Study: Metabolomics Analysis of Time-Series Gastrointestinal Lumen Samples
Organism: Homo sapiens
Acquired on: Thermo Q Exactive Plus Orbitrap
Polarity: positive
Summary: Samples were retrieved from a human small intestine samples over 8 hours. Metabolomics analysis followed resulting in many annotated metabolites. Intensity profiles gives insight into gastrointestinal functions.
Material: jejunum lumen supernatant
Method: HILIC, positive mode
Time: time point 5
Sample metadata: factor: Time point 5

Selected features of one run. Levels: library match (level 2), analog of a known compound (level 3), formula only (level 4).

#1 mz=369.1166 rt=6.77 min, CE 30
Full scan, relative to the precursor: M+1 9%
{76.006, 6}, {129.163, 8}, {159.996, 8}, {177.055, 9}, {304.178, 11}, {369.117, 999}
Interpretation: No annotation.

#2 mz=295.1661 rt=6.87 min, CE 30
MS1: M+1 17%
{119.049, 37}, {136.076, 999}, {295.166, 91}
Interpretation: [M+H]+ of C15H22N2O4: H-Tyr-Leu-OH, CC(C)CC(NC(=O)C(N)Cc1ccc(O)cc1)C(=O)O, or an isomer much like it. Likely class: Carboxylic acids and derivatives. Confidence 0.94.
Structure candidates for C15H22N2O4 [M+H]+, most likely first: H-Tyr-Leu-OH, CC(C)CC(NC(=O)C(N)Cc1ccc(O)cc1)C(=O)O 40% | H-Tyr-Ile-OH, CCC(C)C(NC(=O)C(N)Cc1ccc(O)cc1)C(=O)O 9% | none of these 51%
Peak assignments: 295.166 precursor | 136.076 C8H10NO+

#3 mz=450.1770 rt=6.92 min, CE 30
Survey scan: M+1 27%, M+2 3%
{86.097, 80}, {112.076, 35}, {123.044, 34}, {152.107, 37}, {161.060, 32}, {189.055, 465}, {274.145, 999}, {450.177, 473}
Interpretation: Ion formula C22H28NO9+; adduct and structure open. Likely class: Organooxygen compounds. Confidence 0.99.
Peak assignments: 450.177 precursor | 274.145 C16H20NO3+ | 189.055 C11H9O3+ | 86.097 C5H12N+

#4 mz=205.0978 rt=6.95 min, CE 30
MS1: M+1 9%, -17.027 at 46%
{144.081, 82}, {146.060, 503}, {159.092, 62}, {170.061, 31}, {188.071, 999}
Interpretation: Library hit: Tryptophan; C11H12N2O2; [M+H]+; NC(Cc1c[nH]c2ccccc12)C(=O)O. Alternative with the same formula: O=C(O)CNCc1c[nH]c2ccccc12. Class: Organoheterocyclic compounds / Indoles and derivatives.
Peak assignments: 188.071 C11H10NO2+ (NH3 lost) | 170.061 C11H8NO+ (H2O + NH3 lost) | 159.092 C10H11N2+ (CH2O2 lost) | 146.060 C9H8NO+ (C2H5NO lost) | 144.081 C10H10N+ (CH3NO2 lost)

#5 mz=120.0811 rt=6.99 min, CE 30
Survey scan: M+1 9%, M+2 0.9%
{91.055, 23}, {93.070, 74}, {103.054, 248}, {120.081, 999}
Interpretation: Ion formula C8H10N+; adduct and structure open. Confidence 1.00.
Peak assignments: 120.081 precursor | 103.054 C8H7+ (NH3 lost) | 93.070 C7H9+ (HCN lost) | 91.055 C7H7+ (CH3N lost)

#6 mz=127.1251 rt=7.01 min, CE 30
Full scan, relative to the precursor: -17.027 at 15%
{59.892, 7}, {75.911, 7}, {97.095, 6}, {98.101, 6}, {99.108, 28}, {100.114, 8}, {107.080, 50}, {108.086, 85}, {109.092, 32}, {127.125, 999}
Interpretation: No confident match or formula.

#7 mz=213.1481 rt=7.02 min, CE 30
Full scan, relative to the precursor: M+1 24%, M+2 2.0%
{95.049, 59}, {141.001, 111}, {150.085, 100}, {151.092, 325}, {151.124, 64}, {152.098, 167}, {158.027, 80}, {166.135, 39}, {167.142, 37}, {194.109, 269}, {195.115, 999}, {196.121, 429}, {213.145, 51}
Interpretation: Not annotated.

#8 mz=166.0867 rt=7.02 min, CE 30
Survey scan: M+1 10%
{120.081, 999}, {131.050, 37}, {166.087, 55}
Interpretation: [M+H]+ of Phenylalanine (C9H11NO2); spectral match. NC(Cc1ccccc1)C(=O)O. Class: Carboxylic acids and derivatives.
Peak assignments: 166.087 precursor | 131.050 C9H7O+ (H2O + NH3 lost) | 120.081 C8H10N+ (CH2O2 lost)

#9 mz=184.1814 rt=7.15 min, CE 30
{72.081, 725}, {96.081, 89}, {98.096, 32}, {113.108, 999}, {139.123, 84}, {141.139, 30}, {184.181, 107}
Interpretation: Ion formula C10H22N3+; adduct and structure open. Confidence 1.00.
Peak assignments: 184.181 precursor | 139.123 C8H15N2+ (C2H7N lost) | 113.108 C6H13N2+ (C4H9N lost) | 96.081 C6H10N+ (C4H12N2 lost) | 72.081 C4H10N+

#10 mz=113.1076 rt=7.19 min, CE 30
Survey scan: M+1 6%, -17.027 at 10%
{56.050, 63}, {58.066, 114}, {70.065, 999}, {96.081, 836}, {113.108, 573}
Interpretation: Ion formula C6H13N2+; adduct and structure open. Confidence 1.00.
Peak assignments: 113.108 precursor | 96.081 C6H10N+ (NH3 lost) | 70.065 C4H8N+ (C2H5N lost) | 58.066 C3H8N+ (C3H5N lost) | 56.050 C3H6N+ (C3H7N lost)

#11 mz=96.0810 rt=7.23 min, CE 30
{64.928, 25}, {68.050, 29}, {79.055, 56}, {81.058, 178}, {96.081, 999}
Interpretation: Likely formula C6H9N ([M+H]+, ion C6H10N+). Confidence 0.93.
Structure candidates for C6H9N [M+H]+, most likely first: 2,5-Dimethyl-1H-pyrrole, Cc1ccc(C)[nH]1 47% | 2,4-dimethyl-1H-pyrrole, Cc1c[nH]c(C)c1 6% | 2,3-dimethyl-1H-pyrrole, Cc1cc[nH]c1C 5% | 3,4-dimethyl-1H-pyrrole, Cc1c[nH]cc1C 3% | none of these 39%
Peak assignments: 96.081 precursor | 79.055 C6H7+ (NH3 lost) | 68.050 C4H6N+ (C2H4 lost)

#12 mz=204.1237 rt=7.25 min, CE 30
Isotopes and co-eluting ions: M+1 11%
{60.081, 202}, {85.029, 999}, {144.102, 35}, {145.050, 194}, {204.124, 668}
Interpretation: Ion formula C9H18NO4+; adduct and structure open. Likely class: Carboxylic acids and derivatives. Confidence 1.00.
Peak assignments: 204.124 precursor | 145.050 C6H9O4+ (C3H9N lost) | 85.029 C4H5O2+ | 60.081 C3H10N+

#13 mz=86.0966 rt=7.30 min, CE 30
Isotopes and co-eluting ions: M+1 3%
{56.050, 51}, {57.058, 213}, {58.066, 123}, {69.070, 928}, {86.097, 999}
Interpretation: Ion formula C5H12N+; adduct and structure open. Confidence 1.00.
Peak assignments: 86.097 precursor | 69.070 C5H9+ (NH3 lost) | 58.066 C3H8N+ (C2H4 lost) | 56.050 C3H6N+ (C2H6 lost)

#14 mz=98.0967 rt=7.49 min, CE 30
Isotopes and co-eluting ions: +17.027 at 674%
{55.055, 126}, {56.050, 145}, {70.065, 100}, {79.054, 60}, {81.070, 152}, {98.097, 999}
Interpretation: Ion formula C6H12N+; adduct and structure open. Confidence 1.00.
Peak assignments: 98.097 precursor | 81.070 C6H9+ (NH3 lost) | 70.065 C4H8N+ (C2H4 lost) | 56.050 C3H6N+ (C3H6 lost) | 55.055 C4H7+ (C2H5N lost)

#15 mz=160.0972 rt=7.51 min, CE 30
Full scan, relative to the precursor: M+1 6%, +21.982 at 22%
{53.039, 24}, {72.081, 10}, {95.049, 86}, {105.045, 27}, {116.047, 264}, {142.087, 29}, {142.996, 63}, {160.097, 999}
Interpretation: Ion formula probably C7H14NO3+. Confidence 0.80.
Peak assignments: 160.097 precursor | 142.087 C7H12NO2+ (H2O lost) | 95.049 C6H7O+ (CH7NO2 lost) | 53.039 C4H5+

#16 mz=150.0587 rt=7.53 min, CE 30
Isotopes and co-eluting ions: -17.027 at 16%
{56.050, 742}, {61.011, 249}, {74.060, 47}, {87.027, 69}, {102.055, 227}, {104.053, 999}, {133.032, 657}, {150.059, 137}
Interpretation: Level 2: Methionine | C5H11NO2S | [M+H]+ | CSCCC(N)C(=O)O. Belongs to Organic acids and derivatives / Carboxylic acids and derivatives.
Peak assignments: 150.059 precursor | 133.032 C5H9O2S+ (NH3 lost) | 104.053 C4H10NS+ (CH2O2 lost) | 102.055 C4H8NO2+ (CH4S lost) | 87.027 C4H7S+ (CH5NO2 lost) | 74.060 C3H8NO+ (C2H4OS lost) | 61.011 C2H5S+ (C3H7NO2 lost) | 56.050 C3H6N+ (C2H6O2S lost)

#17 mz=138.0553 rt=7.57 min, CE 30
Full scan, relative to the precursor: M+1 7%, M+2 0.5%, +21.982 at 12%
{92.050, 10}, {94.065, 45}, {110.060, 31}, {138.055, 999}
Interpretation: Ion formula C7H8NO2+; adduct and structure open. Likely class: Pyridines and derivatives. Confidence 1.00.
Peak assignments: 138.055 precursor | 110.060 C6H8NO+ (CO lost) | 94.065 C6H8N+ (CO2 lost) | 92.050 C6H6N+ (CH2O2 lost)

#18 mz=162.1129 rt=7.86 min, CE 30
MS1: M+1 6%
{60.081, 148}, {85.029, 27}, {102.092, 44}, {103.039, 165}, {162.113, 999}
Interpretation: Ion formula C7H16NO3+; adduct and structure open. Confidence 1.00.
Peak assignments: 162.113 precursor | 103.039 C4H7O3+ (C3H9N lost) | 102.092 C5H12NO+ (C2H4O2 lost) | 85.029 C4H5O2+ (C3H11NO lost) | 60.081 C3H10N+

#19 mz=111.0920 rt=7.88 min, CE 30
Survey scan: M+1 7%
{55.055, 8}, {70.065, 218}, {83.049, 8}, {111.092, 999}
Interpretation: Ion formula C6H11N2+; adduct and structure open. Another ion of the same compound would help confirm this. Confidence 0.97.
Peak assignments: 111.092 precursor | 70.065 C4H8N+ (C2H3N lost)

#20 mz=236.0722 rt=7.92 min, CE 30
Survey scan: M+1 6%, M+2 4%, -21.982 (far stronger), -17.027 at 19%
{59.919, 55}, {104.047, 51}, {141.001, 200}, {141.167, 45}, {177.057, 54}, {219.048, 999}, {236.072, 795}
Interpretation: Unknown.

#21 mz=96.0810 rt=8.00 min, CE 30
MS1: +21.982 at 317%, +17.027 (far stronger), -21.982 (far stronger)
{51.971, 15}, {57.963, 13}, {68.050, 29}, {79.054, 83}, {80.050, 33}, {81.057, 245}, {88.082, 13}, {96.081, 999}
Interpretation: Ion formula C6H10N+; adduct and structure open. Confidence 1.00.
Peak assignments: 96.081 precursor | 80.050 C5H6N+ (CH4 lost) | 79.054 C6H7+ (NH3 lost) | 68.050 C4H6N+ (C2H4 lost)

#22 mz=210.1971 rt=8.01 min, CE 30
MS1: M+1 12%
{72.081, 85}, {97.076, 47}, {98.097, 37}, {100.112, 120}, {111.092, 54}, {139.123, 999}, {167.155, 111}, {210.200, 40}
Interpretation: Ion formula C12H24N3+; adduct and structure open. Confidence 0.98.
Peak assignments: 167.155 C10H19N2+ (C2H5N lost) | 139.123 C8H15N2+ (C4H9N lost) | 111.092 C6H11N2+ (C6H13N lost) | 100.112 C6H14N+ | 97.076 C5H9N2+ | 72.081 C4H10N+

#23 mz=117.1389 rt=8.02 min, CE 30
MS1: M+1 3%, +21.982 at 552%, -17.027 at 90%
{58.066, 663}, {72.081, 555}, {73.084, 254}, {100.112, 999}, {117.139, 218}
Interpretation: Likely formula C6H16N2 ([M+H]+, ion C6H17N2+). Likely class: Organonitrogen compounds. Confidence 0.98.
Peak assignments: 117.139 precursor | 100.112 C6H14N+ (NH3 lost) | 72.081 C4H10N+ (C2H7N lost) | 58.066 C3H8N+ (C3H9N lost)

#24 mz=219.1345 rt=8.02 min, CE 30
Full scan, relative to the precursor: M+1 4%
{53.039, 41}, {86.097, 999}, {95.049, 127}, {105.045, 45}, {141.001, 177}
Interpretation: Likely formula C9H18N2O4 ([M+H]+, ion C9H19N2O4+). Likely class: Carboxylic acids and derivatives. Confidence 1.00.
Structure candidates for C9H18N2O4 [M+H]+, most likely first: Leu-Ser, CC(C)CC(N)C(=O)NC(CO)C(=O)O 12% | none of these 88%
Peak assignments: 105.045 C6H5N2+ | 95.049 C6H7O+ | 86.097 C5H12N+ | 53.039 C4H5+

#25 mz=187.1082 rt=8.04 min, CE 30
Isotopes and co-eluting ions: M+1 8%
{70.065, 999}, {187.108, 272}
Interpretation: Likely formula C8H14N2O3 ([M+H]+, ion C8H15N2O3+). Likely class: Carboxylic acids and derivatives. Confidence 0.96.
Structure candidates for C8H14N2O3 [M+H]+, most likely first: H-pro-ala-oh, CC(NC(=O)C1CCCN1)C(=O)O 38% | Alanyl-proline, CC(N)C(=O)N1CCCC1C(=O)O 4% | none of these 58%
Peak assignments: 187.108 precursor | 70.065 C4H8N+

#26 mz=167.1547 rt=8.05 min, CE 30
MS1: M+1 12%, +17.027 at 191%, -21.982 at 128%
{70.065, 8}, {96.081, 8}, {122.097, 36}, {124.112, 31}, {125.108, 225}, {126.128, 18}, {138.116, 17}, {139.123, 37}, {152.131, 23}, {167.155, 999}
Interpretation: Ion formula C10H19N2+; adduct and structure open. Confidence 1.00.
Peak assignments: 167.155 precursor | 139.123 C8H15N2+ (C2H4 lost) | 126.128 C8H16N+ (C2H3N lost) | 125.108 C7H13N2+ (C3H6 lost) | 124.112 C8H14N+ (C2H5N lost) | 122.097 C8H12N+ (C2H7N lost)

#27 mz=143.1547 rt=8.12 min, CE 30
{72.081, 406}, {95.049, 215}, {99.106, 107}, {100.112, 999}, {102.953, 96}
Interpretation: Ion formula C8H19N2+; adduct and structure open. Confidence 0.99.
Peak assignments: 100.112 C6H14N+ (C2H5N lost) | 72.081 C4H10N+ (C4H9N lost)

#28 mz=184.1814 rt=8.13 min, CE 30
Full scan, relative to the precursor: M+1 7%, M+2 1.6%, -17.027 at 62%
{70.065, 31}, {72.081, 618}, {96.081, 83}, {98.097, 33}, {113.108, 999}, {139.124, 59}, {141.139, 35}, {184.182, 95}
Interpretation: Ion formula C10H22N3+; adduct and structure open. Confidence 1.00.
Peak assignments: 184.182 precursor | 139.124 C8H15N2+ (C2H7N lost) | 113.108 C6H13N2+ (C4H9N lost) | 96.081 C6H10N+ (C4H12N2 lost) | 72.081 C4H10N+

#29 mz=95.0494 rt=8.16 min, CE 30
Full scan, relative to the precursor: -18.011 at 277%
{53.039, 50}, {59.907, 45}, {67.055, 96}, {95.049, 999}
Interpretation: Ion formula C6H7O+; adduct and structure open. Confidence 0.97.
Structure candidates for C6H6O [M+H]+, most likely first: 3-methylpenta-1,2,4-trien-1-one, C=CC(C)=C=C=O 6% | bicyclo[3.1.0]hex-1(5)-en-6-one, O=c1c2c1CCC2 5% | none of these 89%
Peak assignments: 95.049 precursor | 67.055 C5H7+ (CO lost) | 53.039 C4H5+ (C2H2O lost)

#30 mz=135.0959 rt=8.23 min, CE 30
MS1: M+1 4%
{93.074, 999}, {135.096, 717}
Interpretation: Not annotated.

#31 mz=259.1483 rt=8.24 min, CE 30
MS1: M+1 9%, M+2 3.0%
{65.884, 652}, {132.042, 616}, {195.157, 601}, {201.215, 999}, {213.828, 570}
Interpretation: No confident match or formula.

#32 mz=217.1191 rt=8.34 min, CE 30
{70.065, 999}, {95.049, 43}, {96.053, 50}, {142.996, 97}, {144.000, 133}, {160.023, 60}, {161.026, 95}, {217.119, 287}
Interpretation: Likely formula C9H16N2O4 ([M+H]+, ion C9H17N2O4+). Likely class: Carboxylic acids and derivatives. Confidence 0.95.
Structure candidates for C9H16N2O4 [M+H]+, most likely first: prolylthreonine, CC(O)C(NC(=O)C1CCCN1)C(=O)O 47% | H-thr-pro-oh, CC(O)C(N)C(=O)N1CCCC1C(=O)O 4% | none of these 49%
Peak assignments: 217.119 precursor | 95.049 C6H7O+ | 70.065 C4H8N+

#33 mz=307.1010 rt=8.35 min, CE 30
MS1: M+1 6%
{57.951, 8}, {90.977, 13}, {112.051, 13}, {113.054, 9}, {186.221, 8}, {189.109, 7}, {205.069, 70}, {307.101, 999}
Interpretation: No annotation.
